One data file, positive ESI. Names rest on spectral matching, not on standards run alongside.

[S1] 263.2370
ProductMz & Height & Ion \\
67.0544 & 4150 & C5H7+ (loss of C13H24O) \\
69.0700 & 1345 & C5H9+ (loss of C13H22O) \\
79.0543 & 1654 & C6H7+ (loss of C12H24O) \\
81.0699 & 6548 & C6H9+ (loss of C12H22O) \\
91.0542 & 1512 & C7H7+ (loss of C11H24O) \\
93.0699 & 2175 & C7H9+ (loss of C11H22O) \\
95.0855 & 5278 & C7H11+ (loss of C11H20O) \\
105.0699 & 1440 & C8H9+ (loss of C10H22O) \\
107.0855 & 1425 & C8H11+ (loss of C10H20O) \\
109.1011 & 3362 & C8H13+ (loss of C10H18O) \\
119.0856 & 1565 & C9H11+ (loss of C9H20O) \\
133.1013 & 1836 & C10H13+ (loss of C8H18O) \\
245.2263 & 5669 & C18H29+ (loss of H2O) \\
263.2370 & 10000 & precursor \\
Annotation?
Ion formula C18H31O+; adduct and structure open. It comes off at 7.1 min.

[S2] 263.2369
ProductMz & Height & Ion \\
67.0544 & 5430 & C5H7+ (loss of C13H24O) \\
79.0543 & 1699 & C6H7+ (loss of C12H24O) \\
81.0699 & 6050 & C6H9+ (loss of C12H22O) \\
91.0542 & 1833 & C7H7+ (loss of C11H24O) \\
93.0699 & 2328 & C7H9+ (loss of C11H22O) \\
95.0855 & 5615 & C7H11+ (loss of C11H20O) \\
105.0699 & 1611 & C8H9+ (loss of C10H22O) \\
109.1012 & 3306 & C8H13+ (loss of C10H18O) \\
119.0856 & 1752 & C9H11+ (loss of C9H20O) \\
121.1013 & 1760 & C9H13+ (loss of C9H18O) \\
123.1170 & 1570 & C9H15+ (loss of C9H16O) \\
133.1012 & 2047 & C10H13+ (loss of C8H18O) \\
245.2263 & 5000 & C18H29+ (loss of H2O) \\
263.2370 & 10000 & precursor \\
Which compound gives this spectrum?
Ion formula C18H31O+; adduct and structure open. It comes off at 7.3 min.

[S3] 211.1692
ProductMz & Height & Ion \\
55.0546 & 3735 & C4H7+ (loss of C9H16O2) \\
57.0702 & 5298 & C4H9+ (loss of C9H14O2) \\
67.0543 & 5439 & C5H7+ (loss of C8H16O2) \\
69.0699 & 4226 & C5H9+ (loss of C8H14O2) \\
81.0699 & 7344 & C6H9+ (loss of C7H14O2) \\
84.9596 & 4001 &  \\
95.0855 & 10000 & C7H11+ (loss of C6H12O2) \\
109.1012 & 5210 & C8H13+ (loss of C5H10O2) \\
113.9636 & 4297 &  \\
125.9705 & 4729 &  \\
142.0614 & 5308 &  \\
146.9733 & 4116 &  \\
187.9162 & 4900 &  \\
211.1688 & 4099 & precursor \\
Best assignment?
Ion formula C13H23O2+; adduct and structure open. It comes off at 7.3 min.
Candidates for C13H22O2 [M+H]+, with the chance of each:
- Bornyl propanoate, CCC(=O)OC1CC2CCC1(C)C2(C)C: 0.27
- 2-[(6S)-6-methyloctyl]-2H-uran-5-one, CCC(C)CCCCCC1C=CC(=O)O1: 0.05
- 1-(2,6,6-trimethyloxan-2-yl)pent-1-yn-3-ol, CCC(O)C#CC1(C)CCCC(C)(C)O1: 0.04
- none of these: 0.64

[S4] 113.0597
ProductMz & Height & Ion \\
53.0026 & 308 & C3HO+ (loss of C3H8O) \\
67.0544 & 670 & C5H7+ (loss of CH2O2) \\
69.0336 & 7183 & C4H5O+ (loss of C2H4O) \\
70.0288 & 942 &  \\
71.0493 & 299 & C4H7O+ (loss of C2H2O) \\
71.9403 & 1260 &  \\
90.0006 & 638 &  \\
96.0079 & 507 &  \\
113.0597 & 10000 & precursor \\
Annotation?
Ion formula C6H9O2+; adduct and structure open. It comes off at 7.2 min.
Candidates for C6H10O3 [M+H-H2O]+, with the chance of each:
- (Hydroxyethyl)methacrylate, C=C(C)C(=O)OCCO: 0.33
- none of these: 0.67

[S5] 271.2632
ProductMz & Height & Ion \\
55.0546 & 1248 & C4H7+ \\
57.0702 & 3049 & C4H9+ \\
67.0544 & 456 & C5H7+ \\
69.0700 & 1464 & C5H9+ \\
71.0856 & 1228 & C5H11+ \\
73.0647 & 342 & C4H9O+ (loss of C13H26O) \\
81.0699 & 551 & C6H9+ (loss of C11H26O2) \\
83.0856 & 773 & C6H11+ (loss of C11H24O2) \\
85.1012 & 487 & C6H13+ (loss of C11H22O2) \\
95.0855 & 635 & C7H11+ (loss of C10H24O2) \\
97.1011 & 499 & C7H13+ (loss of C10H22O2) \\
103.0754 & 1671 & C5H11O2+ (loss of C12H24) \\
117.0910 & 851 & C6H13O2+ (loss of C11H22) \\
271.2635 & 10000 & precursor \\
What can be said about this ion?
Likely formula C17H34O2 ([M+H]+, ion C17H35O2+). Likely class: Fatty Acyls. It comes off at 7.2 min.
Candidates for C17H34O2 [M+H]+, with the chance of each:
- Methyl hexadecanoate, CCCCCCCCCCCCCCCC(=O)OC: 0.21
- none of these: 0.79

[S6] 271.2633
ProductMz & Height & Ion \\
55.0546 & 1266 & C4H7+ \\
57.0702 & 3826 & C4H9+ \\
67.0544 & 419 & C5H7+ \\
69.0700 & 1537 & C5H9+ \\
71.0492 & 400 & C4H7O+ \\
71.0856 & 1392 & C5H11+ \\
81.0699 & 679 & C6H9+ (loss of C11H26O2) \\
83.0856 & 894 & C6H11+ (loss of C11H24O2) \\
85.1012 & 511 & C6H13+ (loss of C11H22O2) \\
95.0855 & 754 & C7H11+ (loss of C10H24O2) \\
97.1012 & 602 & C7H13+ (loss of C10H22O2) \\
103.0754 & 1671 & C5H11O2+ (loss of C12H24) \\
117.0910 & 974 & C6H13O2+ (loss of C11H22) \\
271.2635 & 10000 & precursor \\
Identity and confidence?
Likely formula C17H34O2 ([M+H]+, ion C17H35O2+). It comes off at 7.0 min.
Candidates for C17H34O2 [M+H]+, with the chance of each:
- Methyl hexadecanoate, CCCCCCCCCCCCCCCC(=O)OC: 0.21
- none of these: 0.79

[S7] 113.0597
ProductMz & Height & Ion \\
53.0026 & 342 & C3HO+ (loss of C3H8O) \\
67.0544 & 550 & C5H7+ (loss of CH2O2) \\
69.0336 & 7471 & C4H5O+ (loss of C2H4O) \\
70.0289 & 843 &  \\
71.9403 & 1203 &  \\
90.0007 & 725 &  \\
96.0080 & 524 &  \\
113.0597 & 10000 & precursor \\
Annotation?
Ion formula C6H9O2+; adduct and structure open. It comes off at 7.4 min.
Candidates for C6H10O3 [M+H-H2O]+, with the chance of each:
- (Hydroxyethyl)methacrylate, C=C(C)C(=O)OCCO: 0.33
- none of these: 0.67

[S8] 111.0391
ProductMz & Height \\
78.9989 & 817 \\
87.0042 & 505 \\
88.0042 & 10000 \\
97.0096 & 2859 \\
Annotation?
Unassigned. It comes off at 7.1 min.

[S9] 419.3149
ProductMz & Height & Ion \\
57.0702 & 3442 & C4H9+ \\
71.0856 & 7451 & C5H11+ \\
85.1012 & 4097 & C6H13+ \\
149.0234 & 10000 & C8H5O3+ \\
Which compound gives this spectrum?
Formula C26H42O4 ([M+H]+), rings plus double bonds: 6. No structure assigned. It comes off at 7.3 min.

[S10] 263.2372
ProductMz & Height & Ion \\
57.0702 & 1777 & C4H9+ \\
67.0544 & 4641 & C5H7+ (loss of C13H24O) \\
69.0700 & 1399 & C5H9+ (loss of C13H22O) \\
81.0699 & 5747 & C6H9+ (loss of C12H22O) \\
91.0542 & 1877 & C7H7+ (loss of C11H24O) \\
93.0699 & 2268 & C7H9+ (loss of C11H22O) \\
95.0856 & 5361 & C7H11+ (loss of C11H20O) \\
105.0700 & 1494 & C8H9+ (loss of C10H22O) \\
109.1012 & 2600 & C8H13+ (loss of C10H18O) \\
119.0855 & 1593 & C9H11+ (loss of C9H20O) \\
121.1012 & 1359 & C9H13+ (loss of C9H18O) \\
133.1010 & 1757 & C10H13+ (loss of C8H18O) \\
245.2263 & 4580 & C18H29+ (loss of H2O) \\
263.2370 & 10000 & precursor \\
Which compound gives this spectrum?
Ion formula C18H31O+; adduct and structure open. It comes off at 6.9 min.

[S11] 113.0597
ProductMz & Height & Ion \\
53.0026 & 330 & C3HO+ (loss of C3H8O) \\
67.0544 & 643 & C5H7+ (loss of CH2O2) \\
69.0336 & 7656 & C4H5O+ (loss of C2H4O) \\
70.0288 & 876 &  \\
71.0492 & 317 & C4H7O+ (loss of C2H2O) \\
71.9403 & 1583 &  \\
90.0008 & 768 &  \\
96.0081 & 456 &  \\
113.0597 & 10000 & precursor \\
Identity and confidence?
Ion formula C6H9O2+; adduct and structure open. It comes off at 7.0 min.
Candidates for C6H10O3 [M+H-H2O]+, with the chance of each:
- (Hydroxyethyl)methacrylate, C=C(C)C(=O)OCCO: 0.33
- none of these: 0.67

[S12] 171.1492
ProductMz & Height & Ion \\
55.0546 & 1852 & C4H7+ (loss of C5H12N2O) \\
69.0699 & 598 & C5H9+ (loss of C4H10N2O) \\
72.0444 & 8848 & C3H6NO+ (loss of C6H13N) \\
72.9371 & 437 &  \\
83.0855 & 2333 & C6H11+ (loss of C3H8N2O) \\
88.9525 & 745 &  \\
89.0709 & 8442 & C3H9N2O+ (loss of C6H10) \\
97.0076 & 429 &  \\
108.9610 & 380 &  \\
130.0080 & 522 &  \\
147.9689 & 1157 &  \\
171.1491 & 10000 & precursor \\
What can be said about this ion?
Likely formula C9H18N2O ([M+H]+, ion C9H19N2O+). It comes off at 7.1 min.
Candidates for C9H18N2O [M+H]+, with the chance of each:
- 3-Cyclohexyl-1,1-dimethylurea, CN(C)C(=O)NC1CCCCC1: 0.25
- none of these: 0.75

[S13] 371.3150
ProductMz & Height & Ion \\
55.0545 & 3289 & C4H7+ \\
57.0702 & 3298 & C4H9+ \\
71.0855 & 3318 & C5H11+ \\
73.0470 & 2056 &  \\
83.0491 & 1155 & C5H7O+ \\
84.9594 & 720 &  \\
91.0575 & 2239 &  \\
101.0597 & 6665 & C5H9O2+ \\
111.0441 & 7515 & C6H7O2+ \\
129.0547 & 10000 & C6H9O3+ \\
147.0651 & 5586 & C6H11O4+ \\
285.0099 & 2224 &  \\
315.1588 & 923 &  \\
355.0699 & 2512 &  \\
Identity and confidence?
C22H42O4, [M+H]+: Di(2-ethylhexyl) adipate or an isomer (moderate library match). CCCCC(CC)COC(=O)CCCCC(=O)OCC(CC)CCCC. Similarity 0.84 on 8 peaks. It comes off at 7.1 min.

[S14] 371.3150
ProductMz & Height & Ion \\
55.0545 & 3098 & C4H7+ \\
57.0702 & 4475 & C4H9+ from *CCCC \\
71.0855 & 3782 & C5H11+ \\
73.0468 & 1377 &  \\
83.0492 & 1276 & C5H7O+ \\
91.0574 & 2615 &  \\
101.0598 & 8257 & C5H9O2+ \\
111.0442 & 9497 & C6H7O2+ \\
113.0595 & 876 &  \\
129.0547 & 10000 & C6H9O3+ \\
147.0651 & 6895 & C6H11O4+ \\
285.0099 & 2166 &  \\
315.1601 & 1124 &  \\
355.0720 & 823 &  \\
Annotation?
Level 2: Di(2-ethylhexyl) adipate | C22H42O4 | [M+H]+ | C(C)C(CCCC)COC(=O)CCCCC(=O)OCC(CC)CCCC Stereochemistry is not determined. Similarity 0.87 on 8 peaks. It comes off at 7.3 min.

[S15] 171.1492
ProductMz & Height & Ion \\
55.0546 & 1812 & C4H7+ (loss of C5H12N2O) \\
69.0700 & 546 & C5H9+ (loss of C4H10N2O) \\
72.0444 & 8589 & C3H6NO+ (loss of C6H13N) \\
72.9372 & 406 &  \\
83.0855 & 2205 & C6H11+ (loss of C3H8N2O) \\
88.9525 & 819 &  \\
89.0709 & 7954 & C3H9N2O+ (loss of C6H10) \\
94.0605 & 356 &  \\
97.0076 & 557 &  \\
108.9610 & 417 &  \\
130.0080 & 619 &  \\
147.9688 & 1019 &  \\
171.1492 & 10000 & precursor \\
Annotation?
Likely formula C9H18N2O ([M+H]+, ion C9H19N2O+). It comes off at 7.3 min.
Candidates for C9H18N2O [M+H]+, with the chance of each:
- 3-Cyclohexyl-1,1-dimethylurea, CN(C)C(=O)NC1CCCCC1: 0.25
- none of these: 0.75

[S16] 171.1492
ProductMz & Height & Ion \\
55.0545 & 1670 & C4H7+ (loss of C5H12N2O) \\
69.0700 & 458 & C5H9+ (loss of C4H10N2O) \\
72.0444 & 8389 & C3H6NO+ (loss of C6H13N) \\
78.9970 & 367 &  \\
83.0855 & 2312 & C6H11+ (loss of C3H8N2O) \\
88.9525 & 898 &  \\
89.0709 & 7778 & C3H9N2O+ (loss of C6H10) \\
97.0076 & 537 &  \\
108.9610 & 379 &  \\
130.0079 & 548 &  \\
147.9689 & 1047 &  \\
171.1491 & 10000 & precursor \\
What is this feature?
Likely formula C9H18N2O ([M+H]+, ion C9H19N2O+). It comes off at 7.5 min.
Candidates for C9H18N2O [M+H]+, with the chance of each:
- 3-Cyclohexyl-1,1-dimethylurea, CN(C)C(=O)NC1CCCCC1: 0.25
- none of these: 0.75

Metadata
MS platform: Q Exactive
Preparation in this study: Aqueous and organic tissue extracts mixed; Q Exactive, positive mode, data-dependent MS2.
Run details: method: Q Exactive, positive mode, ddMS2; run type: pooled QC
Dataset: Mice GIMap Oesophagus Positive
